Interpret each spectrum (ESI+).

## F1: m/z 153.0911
95.0498, 999 C6H7O+ (C3H6O lost)
109.0653, 806 C7H9O+ (C2H4O lost)
111.0809, 653 C7H11O+ (C2H2O lost)
93.0705, 415 C7H9+ (C2H4O2 lost)
111.0445, 299 C6H7O2+ (C3H6 lost)
69.0707, 284 C5H9+ (C4H4O2 lost)
107.0861, 260 C8H11+ (CH2O2 lost)
79.0549, 251 C6H7+ (C3H6O2 lost)
65.0395, 235 C5H5+ (C4H8O2 lost)
81.0706, 219 C6H9+ (C3H4O2 lost)
153.0912, 215 precursor
91.0548, 173 C7H7+ (C2H6O2 lost)
55.0551, 150 C4H7+ (C5H6O2 lost)
69.0344, 147 C4H5O+ (C5H8O lost)
83.0499, 139 C5H7O+ (C4H6O lost)
125.0600, 134 C7H9O2+ (C2H4 lost)
135.0806, 128 C9H11O+ (H2O lost)
93.0341, 125 C6H5O+ (C3H8O lost)
136.0760, 112
67.0551, 110 C5H7+ (C4H6O2 lost)
97.0654, 108 C6H9O+ (C3H4O lost)
107.0497, 106 C7H7O+ (C2H6O lost)
Interpretation: Ion formula C9H13O2+; adduct and structure open. Estimated probability 1.00. CE 27.5.

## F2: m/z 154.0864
154.0864, 999 precursor
136.0759, 117 C8H10NO+ (H2O lost)
81.0706, 87 C6H9+ (C2H3NO2 lost)
72.9380, 85
139.0629, 64 C7H9NO2+•
109.0652, 63 C7H9O+ (CH3NO lost)
126.0917, 60 C7H12NO+ (CO lost)
108.0813, 58 C7H10N+ (CH2O2 lost)
113.9641, 58
55.0552, 56 C4H7+ (C4H5NO2 lost)
110.0606, 48 C6H8NO+ (C2H4O lost)
80.0502, 38 C5H6N+ (C3H6O2 lost)
111.0684, 37
96.0814, 36 C6H10N+ (C2H2O2 lost)
148.9738, 34
97.0529, 33
70.0660, 32 C4H8N+ (C4H4O2 lost)
87.0447, 32 C4H7O2+ (C4H5N lost)
68.0504, 30 C4H6N+ (C4H6O2 lost)
69.0344, 30 C4H5O+ (C4H7NO lost)
79.0549, 30 C6H7+ (C2H5NO2 lost)
98.0608, 30 C5H8NO+ (C3H4O lost)
Interpretation: Ion formula C8H12NO2+; adduct and structure open. Estimated probability 0.97. CE 27.5.

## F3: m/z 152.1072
152.1071, 999 precursor
124.0761, 939 C7H10NO+ (C2H4 lost)
98.9759, 288
134.0603, 186
56.9657, 179
110.0606, 130 C6H8NO+ (C3H6 lost)
137.0839, 119 C8H11NO+•
136.0759, 108 C8H10NO+ (CH4 lost)
116.9864, 101
128.9864, 101
110.9758, 74
92.0502, 71 C6H6N+ (C3H8O lost)
79.0550, 68 C6H7+ (C3H7NO lost)
96.0452, 66 C5H6NO+ (C4H8 lost)
96.0814, 64 C6H10N+ (C3H4O lost)
106.0656, 52 C7H8N+ (C2H6O lost)
69.0708, 48 C5H9+ (C4H5NO lost)
65.0394, 44 C5H5+ (C4H9NO lost)
67.0551, 44 C5H7+ (C4H7NO lost)
69.0343, 42 C4H5O+ (C5H9N lost)
122.0603, 42 C7H8NO+ (C2H6 lost)
135.0303, 41
Interpretation: Ion formula C9H14NO+; adduct and structure open. Estimated probability 0.98. CE 27.5.

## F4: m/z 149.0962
93.0705, 999 C7H9+ (C3H4O lost)
121.0288, 937
79.0550, 924 C6H7+ (C4H6O lost)
65.0395, 847 C5H5+ (C5H8O lost)
149.0963, 736 precursor
105.0704, 451 C8H9+ (C2H4O lost)
55.0188, 410 C3H3O+ (C7H10 lost)
91.0549, 392 C7H7+ (C3H6O lost)
121.0398, 319
121.1014, 306 C9H13+ (CO lost)
107.0858, 245 C8H11+ (C2H2O lost)
131.0858, 209 C10H11+ (H2O lost)
93.0341, 193 C6H5O+ (C4H8 lost)
67.0551, 173 C5H7+ (C5H6O lost)
111.0444, 140
95.0496, 92 C6H7O+ (C4H6 lost)
121.0649, 91 C8H9O+ (C2H4 lost)
103.0545, 89 C8H7+ (C2H6O lost)
56.9656, 84
53.0394, 76 C4H5+ (C6H8O lost)
107.0496, 59 C7H7O+ (C3H6 lost)
122.0319, 52
Interpretation: Ion formula C10H13O+; adduct and structure open. Estimated probability 1.00. CE 27.5.

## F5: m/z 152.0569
152.0568, 999 precursor
135.0303, 284 C5H3N4O+ (NH3 lost)
110.0354, 132 C4H4N3O+ (CH2N2 lost)
134.0602, 71
56.9658, 47
110.9758, 47
128.9862, 43
92.0502, 38
110.0605, 37
128.0459, 33
147.0501, 26
109.0515, 19 C4H5N4+ (HNCO lost)
146.9963, 19
122.0606, 15
97.0290, 14
134.0465, 14 C5H4N5+ (H2O lost)
135.0506, 14
69.0341, 13
98.9758, 13
106.0654, 13
57.0342, 12
79.0547, 12
Interpretation: Ion formula C5H6N5O+; adduct and structure open. Estimated probability 1.00. CE 27.5.

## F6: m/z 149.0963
91.0549, 999 C7H7+ (C3H6O lost)
121.0288, 664
65.0395, 596 C5H5+ (C5H8O lost)
149.0963, 456 precursor
93.0705, 435 C7H9+ (C3H4O lost)
79.0550, 307 C6H7+ (C4H6O lost)
105.0704, 296 C8H9+ (C2H4O lost)
121.0399, 218
121.0650, 206 C8H9O+ (C2H4 lost)
121.1013, 170 C9H13+ (CO lost)
131.0858, 164 C10H11+ (H2O lost)
107.0861, 153 C8H11+ (C2H2O lost)
119.0859, 150 C9H11+ (CH2O lost)
93.0343, 124 C6H5O+ (C4H8 lost)
55.0188, 97 C3H3O+ (C7H10 lost)
95.0497, 83 C6H7O+ (C4H6 lost)
56.9656, 75
89.0392, 71 C7H5+ (C3H8O lost)
103.0549, 71 C8H7+ (C2H6O lost)
107.0497, 71 C7H7O+ (C3H6 lost)
70.0779, 69
111.0445, 68
Interpretation: Ion formula C10H13O+; adduct and structure open. Estimated probability 1.00. CE 27.5.

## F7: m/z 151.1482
95.0862, 999 C7H11+ (C4H8 lost)
67.0551, 871 C5H7+ (C6H12 lost)
109.1017, 502 C8H13+ (C3H6 lost)
81.0707, 451 C6H9+ (C5H10 lost)
151.1485, 101 precursor
79.0550, 68 C6H7+ (C5H12 lost)
55.0552, 66 C4H7+ (C7H12 lost)
93.0706, 57 C7H9+ (C4H10 lost)
69.0708, 52 C5H9+ (C6H10 lost)
56.9657, 49
83.0135, 46
105.0704, 36
98.9759, 30
65.0395, 29
91.0548, 28
95.0500, 27
123.0809, 25
107.0858, 24
109.0652, 21
96.0450, 20
110.0129, 20
119.0180, 20
Interpretation: Ion formula C11H19+; adduct and structure open. Estimated probability 1.00. CE 27.5.

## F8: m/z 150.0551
150.0553, 999 precursor
94.0657, 724 C6H8N+ (C2O2 lost)
122.0604, 409 C7H8NO+ (CO lost)
67.0551, 289 C5H7+ (C3HNO2 lost)
106.0656, 197 C7H8N+ (CO2 lost)
133.0510, 98
65.0395, 51 C5H5+ (C3H3NO2 lost)
53.0395, 47 C4H5+ (C4H3NO2 lost)
108.0449, 47
79.0549, 45 C6H7+ (C2HNO2 lost)
109.0515, 34
81.0341, 28 C5H5O+ (C3H3NO lost)
123.0446, 27
56.9657, 25
80.0504, 25
95.0497, 24 C6H7O+ (C2HNO lost)
127.0708, 24
122.0316, 22
96.0449, 21 C5H6NO+ (C3H2O lost)
93.0584, 20
122.0965, 19
56.0503, 13
Interpretation: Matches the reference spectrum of Pyridoxal. Formula C8H9NO3, ion [M+H-H2O]+, structure Cc1ncc(CO)c(C=O)c1O. A positional isomer or stereoisomer could give the same spectrum. Belongs to Pyridines and derivatives. CE 27.5.

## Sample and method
Source given for the study: Rhynchosia volubilis
MS platform: Q Exactive
Title: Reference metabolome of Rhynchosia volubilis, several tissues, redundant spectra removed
